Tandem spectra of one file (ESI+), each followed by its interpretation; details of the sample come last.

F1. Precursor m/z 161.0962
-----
67.0542 ... 2 (C5H7+ (C6H6O lost))
79.0543 ... 1 (C6H7+ (C5H6O lost))
91.0542 ... 8 (C7H7+ (C4H6O lost))
93.0697 ... 1 (C7H9+ (C4H4O lost))
105.0698 ... 11 (C8H9+ (C3H4O lost))
107.0490 ... 2 (C7H7O+ (C4H6 lost))
117.0699 ... 6 (C9H9+ (C2H4O lost))
119.0855 ... 13 (C9H11+ (C2H2O lost))
128.0621 ... 2 (C10H8+•)
131.0855 ... 2 (C10H11+ (CH2O lost))
133.0648 ... 5 (C9H9O+ (C2H4 lost))
133.1012 ... 15 (C10H13+ (CO lost))
143.0855 ... 11 (C11H11+ (H2O lost))
161.0961 ... 100 (precursor)
-----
Composition C11H13O+; not identified further. Elutes at 7.4 min.

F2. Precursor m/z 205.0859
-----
57.0698 ... 8 (C4H9+ (C8H4O3 lost))
131.0858 ... 6 (C10H11+ (C2H2O3 lost))
145.1011 ... 16
149.0233 ... 100 (C8H5O3+ (C4H8 lost))
149.0597 ... 7 (C9H9O2+ (C3H4O lost))
159.1169 ... 16
163.0758 ... 5 (C10H11O2+ (C2H2O lost))
163.1117 ... 11
177.0913 ... 7 (C11H13O2+ (CO lost))
177.1270 ... 8
187.1118 ... 15
202.0777 ... 33
203.0833 ... 6
205.0858 ... 30
-----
Composition C12H13O3+; not identified further. Elutes at 7.4 min.

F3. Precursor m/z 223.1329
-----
81.0698 ... 9 (C6H9+ (C7H10O3 lost))
85.0284 ... 48 (C4H5O2+ (C9H14O lost))
95.0854 ... 7 (C7H11+ (C6H8O3 lost))
109.1011 ... 15 (C8H13+ (C5H6O3 lost))
121.1011 ... 7
137.0961 ... 7 (C9H13O+ (C4H6O2 lost))
139.1117 ... 17 (C9H15O+ (C4H4O2 lost))
149.0232 ... 5
163.1117 ... 8 (C11H15O+ (C2H4O2 lost))
167.0702 ... 5 (C9H11O3+ (C4H8 lost))
177.1273 ... 5 (C12H17O+ (CH2O2 lost))
202.0777 ... 9
205.1221 ... 9 (C13H17O2+ (H2O lost))
223.1328 ... 100 (precursor)
-----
Composition C13H19O3+; not identified further. Elutes at 7.5 min.

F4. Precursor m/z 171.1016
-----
55.0542 ... 21 (C4H7+ (C5H8O3 lost))
69.0698 ... 21 (C5H9+ (C4H6O3 lost))
83.0855 ... 100 (C6H11+ (C3H4O3 lost))
93.0698 ... 6 (C7H9+ (C2H6O3 lost))
111.0804 ... 30 (C7H11O+ (C2H4O2 lost))
139.0754 ... 6 (C8H11O2+ (CH4O lost))
157.0859 ... 8 (C8H13O3+ (CH2 lost))
-----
Composition C9H15O3+; not identified further. Elutes at 7.6 min.

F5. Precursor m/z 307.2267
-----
71.0855 ... 46 (C5H11+)
95.0855 ... 11 (C7H11+)
99.0804 ... 53 (C6H11O+)
119.0855 ... 9 (C9H11+ (C10H20O3 lost))
133.1013 ... 11 (C10H13+ (C9H18O3 lost))
151.1118 ... 54 (C10H15O+ (C9H16O2 lost))
157.1223 ... 100 (C9H17O2+ (C10H14O lost))
159.1171 ... 12 (C12H15+ (C7H16O3 lost))
161.0962 ... 22 (C11H13O+ (C8H18O2 lost))
177.1275 ... 37 (C12H17O+ (C7H14O2 lost))
202.0777 ... 52
275.2005 ... 19 (C18H27O2+ (CH4O lost))
289.1796 ... 16
307.2267 ... 40 (precursor)
-----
Composition C19H31O3+; not identified further. Elutes at 7.7 min.

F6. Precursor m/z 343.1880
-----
55.0542 ... 20 (C4H7+)
57.0698 ... 62 (C4H9+)
59.0491 ... 10 (C3H7O+)
83.0855 ... 30 (C6H11+)
98.9841 ... 32 (H4O4P+)
101.0960 ... 44 (C6H13O+)
124.9997 ... 16
143.0103 ... 53 (C2H8O5P+)
169.0261 ... 5
187.0369 ... 6 (C4H12O6P+ (C10H20O lost))
199.0729 ... 21 (C6H16O5P+ (C8H16O2 lost))
202.0777 ... 21
243.0990 ... 100 (C8H20O6P+ (C6H12O lost))
343.1885 ... 46 (precursor)
-----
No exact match. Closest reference: Bis(2-butoxyethyl) hydrogen phosphate, CCCCOCCOP(=O)(O)OCCOCCCC ([M+H]+ 299.1618), shifted by +44.0262 (+C2H4O). 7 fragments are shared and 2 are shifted. Ion C14H32O7P+, neutral C14H31O7P. The link is tentative. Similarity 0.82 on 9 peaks. Elutes at 7.7 min.

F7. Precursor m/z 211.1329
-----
95.0856 ... 4 (C7H11+ (C5H8O3 lost))
105.0698 ... 5 (C8H9+ (C4H10O3 lost))
107.0854 ... 5 (C8H11+ (C4H8O3 lost))
109.0648 ... 10 (C7H9O+ (C5H10O2 lost))
109.1012 ... 10 (C8H13+ (C4H6O3 lost))
119.0855 ... 27 (C9H11+ (C3H8O3 lost))
133.1012 ... 25 (C10H13+ (C2H6O3 lost))
137.0961 ... 11 (C9H13O+ (C3H6O2 lost))
151.1117 ... 78 (C10H15O+ (C2H4O2 lost))
161.0961 ... 23 (C11H13O+ (CH6O2 lost))
179.1067 ... 30 (C11H15O2+ (CH4O lost))
193.1223 ... 16 (C12H17O2+ (H2O lost))
202.0777 ... 14
211.1329 ... 100 (precursor)
-----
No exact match. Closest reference: Methyl jasmonate, CCC=CCC1C(=O)CCC1CC(=O)OC ([M+H]+ 225.1485), shifted by -14.0157 (-CH2). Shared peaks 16, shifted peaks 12. Likely C12H18O3, observed as [M+H]+. Suggests one CH2 fewer (demethylated form or lower homolog). The formula is firmer than the structure. Elutes at 7.5 min.

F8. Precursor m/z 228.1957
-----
67.0542 ... 21 (C5H7+ (C8H19NO2 lost))
69.0699 ... 19 (C5H9+ (C8H17NO2 lost))
81.0699 ... 37 (C6H9+ (C7H17NO2 lost))
83.0855 ... 49 (C6H11+ (C7H15NO2 lost))
95.0855 ... 100 (C7H11+ (C6H15NO2 lost))
97.1011 ... 35 (C7H13+ (C6H13NO2 lost))
109.1012 ... 69 (C8H13+ (C5H13NO2 lost))
133.1012 ... 19 (C10H13+ (C3H13NO2 lost))
151.1481 ... 16 (C11H19+ (C2H7NO2 lost))
175.1482 ... 90 (C13H19+ (2 H2O + NH3 lost))
193.1587 ... 60 (C13H21O+ (H2O + NH3 lost))
202.0777 ... 23
211.1692 ... 31 (C13H23O2+ (NH3 lost))
228.1958 ... 46 (precursor)
-----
Composition C13H26NO2+; not identified further. Likely class: Fatty Acyls. Elutes at 7.7 min.

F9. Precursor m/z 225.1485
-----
105.0698 ... 11 (C8H9+ (C5H12O3 lost))
109.1011 ... 14 (C8H13+ (C5H8O3 lost))
119.0855 ... 9 (C9H11+ (C4H10O3 lost))
131.0856 ... 15 (C10H11+ (C3H10O3 lost))
147.1168 ... 100 (C11H15+ (C2H6O3 lost))
161.1325 ... 13 (C12H17+ (CH2O2 + H2O lost))
165.1274 ... 15 (C11H17O+ (C2H4O2 lost))
175.1117 ... 37 (C12H15O+ (CH6O2 lost))
193.1223 ... 78 (C12H17O2+ (CH4O lost))
197.1537 ... 26 (C12H21O2+ (CO lost))
202.0777 ... 20
207.0809 ... 9
207.1378 ... 11 (C13H19O2+ (H2O lost))
225.1485 ... 86 (precursor)
-----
Composition C13H21O3+; not identified further. Elutes at 7.7 min.

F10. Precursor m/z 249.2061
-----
57.0699 ... 14 (C4H9+ (C9H20O4 lost))
59.0491 ... 100 (C3H7O+ (C10H22O3 lost))
115.1117 ... 12 (C7H15O+ (C6H14O3 lost))
117.0910 ... 4 (C6H13O2+ (C7H16O2 lost))
173.1536 ... 5 (C10H21O2+ (C3H8O2 lost))
202.0777 ... 6
-----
Ion C13H29O4+, likely [M+H]+ of C13H28O4; structure open. Elutes at 7.5 min.
Chance of each structure for C13H28O4 [M+H]+: 0.11 Tri(propylene glycol) butyl ether, CCCCOCC(C)OCC(C)OCC(C)O | 0.04 2-[2-(2-butoxypropoxy)propoxy]propan-1-ol, CCCCOC(C)COC(C)COC(C)CO | 0.03 3-[3-(3-butoxypropoxy)propoxy]propan-1-ol, CCCCOCCCOCCCOCCCO | 0.82 none of these

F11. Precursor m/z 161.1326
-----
67.0541 ... 2 (C5H7+ (C7H10 lost))
79.0542 ... 2 (C6H7+ (C6H10 lost))
81.0699 ... 2 (C6H9+ (C6H8 lost))
91.0543 ... 6 (C7H7+ (C5H10 lost))
93.0698 ... 2 (C7H9+ (C5H8 lost))
105.0698 ... 22 (C8H9+ (C4H8 lost))
117.0700 ... 2 (C9H9+ (C3H8 lost))
119.0855 ... 27 (C9H11+ (C3H6 lost))
133.0647 ... 6
133.1012 ... 34 (C10H13+ (C2H4 lost))
138.0511 ... 2
143.0855 ... 6
146.0728 ... 2
161.1325 ... 100 (precursor)
-----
Composition C12H17+; not identified further. Elutes at 7.2 min.
Chance of each structure for C12H18O [M+H-H2O]+: 0.06 CC1(C)C2CC=C(C3(O)CC3)C1C2 | 0.06 2-ethenyl-6-ethylidenebicyclo[2.2.2]octan-2-ol, C=CC1(O)CC2CCC1C(=CC)C2 | 0.88 none of these

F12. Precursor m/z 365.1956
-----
125.0597 ... 9 (C7H9O2+)
139.0752 ... 11 (C8H11O2+)
147.1167 ... 9 (C11H15+)
202.0777 ... 57
203.0836 ... 9
217.1225 ... 8 (C14H17O2+ (C6H12O4 lost))
273.1846 ... 21 (C18H25O2+ (C2H4O4 lost))
283.1690 ... 8 (C19H23O2+ (CH6O4 lost))
291.1951 ... 17 (C18H27O3+ (C2H2O3 lost))
301.1797 ... 22 (C19H25O3+ (CH2O2 + H2O lost))
319.1893 ... 16
329.1742 ... 9 (C20H25O4+ (2 H2O lost))
347.1850 ... 66 (C20H27O5+ (H2O lost))
365.1941 ... 100 (precursor)
-----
Ion C20H29O6+, likely [M+H]+ of C20H28O6; structure open. Elutes at 7.4 min.

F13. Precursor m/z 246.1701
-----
133.1012 ... 18 (C10H13+ (C2H11NO4 lost))
151.1117 ... 15 (C10H15O+ (C2H9NO3 lost))
161.0961 ... 5 (C11H13O+ (CH11NO3 lost))
179.1067 ... 11 (C11H15O2+ (CH9NO2 lost))
197.1171 ... 8 (C11H17O3+ (CH7NO lost))
202.0777 ... 7
211.1328 ... 6 (C12H19O3+ (H2O + NH3 lost))
215.1277 ... 100 (C11H19O4+ (CH5N lost))
229.1433 ... 23 (C12H21O4+ (NH3 lost))
-----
Composition C12H24NO4+; not identified further. Elutes at 7.3 min.

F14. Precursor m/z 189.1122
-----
55.0543 ... 7 (C4H7+ (C5H10O4 lost))
69.0699 ... 12 (C5H9+ (C4H8O4 lost))
83.0855 ... 84 (C6H11+ (C3H6O4 lost))
111.0804 ... 66 (C7H11O+ (C2H6O3 lost))
119.0856 ... 6
129.0912 ... 7 (C7H13O2+ (C2H4O2 lost))
139.0754 ... 29 (C8H11O2+ (CH6O2 lost))
143.0856 ... 6
143.1068 ... 14 (C8H15O2+ (CH2O2 lost))
147.0807 ... 7
147.1171 ... 6
157.0860 ... 32 (C8H13O3+ (CH4O lost))
161.0959 ... 10
189.1123 ... 100 (precursor)
-----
Composition C9H17O4+; not identified further. Elutes at 7.6 min.

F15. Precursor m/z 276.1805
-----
121.1012 ... 7
131.0855 ... 5 (C10H11+ (C3H15NO5 lost))
139.1117 ... 5 (C9H15O+ (C4H11NO4 lost))
149.0961 ... 16 (C10H13O+ (C3H13NO4 lost))
167.1066 ... 100 (C10H15O2+ (C3H11NO3 lost))
177.0911 ... 8 (C11H13O2+ (C2H13NO3 lost))
181.1223 ... 11 (C11H17O2+ (C2H9NO3 lost))
195.1015 ... 67 (C11H15O3+ (C2H11NO2 lost))
202.0777 ... 16
209.1172 ... 6 (C12H17O3+ (CH9NO2 lost))
213.1121 ... 53 (C11H17O4+ (C2H9NO lost))
227.1277 ... 83 (C12H19O4+ (CH7NO lost))
-----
Composition C13H26NO5+; not identified further. Elutes at 7.6 min.

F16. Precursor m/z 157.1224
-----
55.0542 ... 5 (C4H7+ (C5H10O2 lost))
69.0699 ... 8 (C5H9+ (C4H8O2 lost))
83.0855 ... 19 (C6H11+ (C3H6O2 lost))
85.1012 ... 9 (C6H13+ (C3H4O2 lost))
93.0699 ... 4 (C7H9+ (C2H8O2 lost))
97.0648 ... 4 (C6H9O+ (C3H8O lost))
111.0805 ... 6 (C7H11O+ (C2H6O lost))
113.0961 ... 3 (C7H13O+ (C2H4O lost))
115.9641 ... 5
125.0027 ... 4
129.0697 ... 4
133.9746 ... 6
142.0780 ... 5
157.1223 ... 100 (precursor)
-----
Composition C9H17O2+; not identified further. Elutes at 7.6 min.

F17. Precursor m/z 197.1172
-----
67.0542 ... 17 (C5H7+ (C6H10O3 lost))
81.0699 ... 17 (C6H9+ (C5H8O3 lost))
91.0542 ... 22 (C7H7+ (C4H10O3 lost))
95.0855 ... 13 (C7H11+ (C4H6O3 lost))
105.0699 ... 16 (C8H9+ (C3H8O3 lost))
107.0855 ... 23 (C8H11+ (C3H6O3 lost))
109.1012 ... 45 (C8H13+ (C3H4O3 lost))
119.0855 ... 15 (C9H11+ (C2H6O3 lost))
133.1012 ... 100 (C10H13+ (CH2O2 + H2O lost))
137.0962 ... 25 (C9H13O+ (C2H4O2 lost))
151.1118 ... 57 (C10H15O+ (CH2O2 lost))
161.0961 ... 29 (C11H13O+ (2 H2O lost))
179.1067 ... 38 (C11H15O2+ (H2O lost))
197.1175 ... 76 (precursor)
-----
Composition C11H17O3+; not identified further. Elutes at 7.4 min.

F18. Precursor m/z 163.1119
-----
69.0335 ... 4 (C4H5O+ (C7H10 lost))
93.0698 ... 9 (C7H9+ (C4H6O lost))
105.0334 ... 2 (C7H5O+ (C4H10 lost))
105.0698 ... 3 (C8H9+ (C3H6O lost))
107.0855 ... 22 (C8H11+ (C3H4O lost))
117.0698 ... 2 (C9H9+ (C2H6O lost))
119.0855 ... 3 (C9H11+ (C2H4O lost))
121.0648 ... 3 (C8H9O+ (C3H6 lost))
121.1012 ... 12
123.0404 ... 2
135.0805 ... 3 (C9H11O+ (C2H4 lost))
135.1169 ... 29 (C10H15+ (CO lost))
145.1012 ... 23 (C11H13+ (H2O lost))
163.1118 ... 100 (precursor)
-----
Composition C11H15O+; not identified further. Elutes at 7.3 min.

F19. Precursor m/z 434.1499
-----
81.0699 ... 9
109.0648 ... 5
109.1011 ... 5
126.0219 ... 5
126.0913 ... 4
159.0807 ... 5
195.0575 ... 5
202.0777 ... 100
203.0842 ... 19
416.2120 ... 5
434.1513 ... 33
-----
No confident match or formula. Elutes at 7.3 min.

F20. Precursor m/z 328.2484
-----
81.0699 ... 3
95.0855 ... 8
98.0964 ... 6
99.0804 ... 3
112.1120 ... 3 (C7H14N+)
123.0804 ... 10
135.1169 ... 3 (C10H15+ (C8H19NO4 lost))
140.1070 ... 24 (C8H14NO+ (C10H20O3 lost))
141.0910 ... 17
158.1176 ... 65 (C8H16NO2+ (C10H18O2 lost))
176.1281 ... 30 (C8H18NO3+ (C10H16O lost))
311.2217 ... 9
328.2483 ... 100 (precursor)
-----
[M+H]+ of C18H33NO4; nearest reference CC(C)CC1NC(=O)CCCCCCCC(C)OC(=O)CC1O, or a close isomer. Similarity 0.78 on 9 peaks. Elutes at 7.3 min.

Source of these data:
Listed for the study as a whole: Synechococcus, environmental samples
Instrument: Orbitrap Exploris 480
Material: DOM extract with high algal extract (45 ug)
Method: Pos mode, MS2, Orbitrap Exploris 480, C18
Dataset: DOM Interlab Ring Trial LCMS - Lab 26
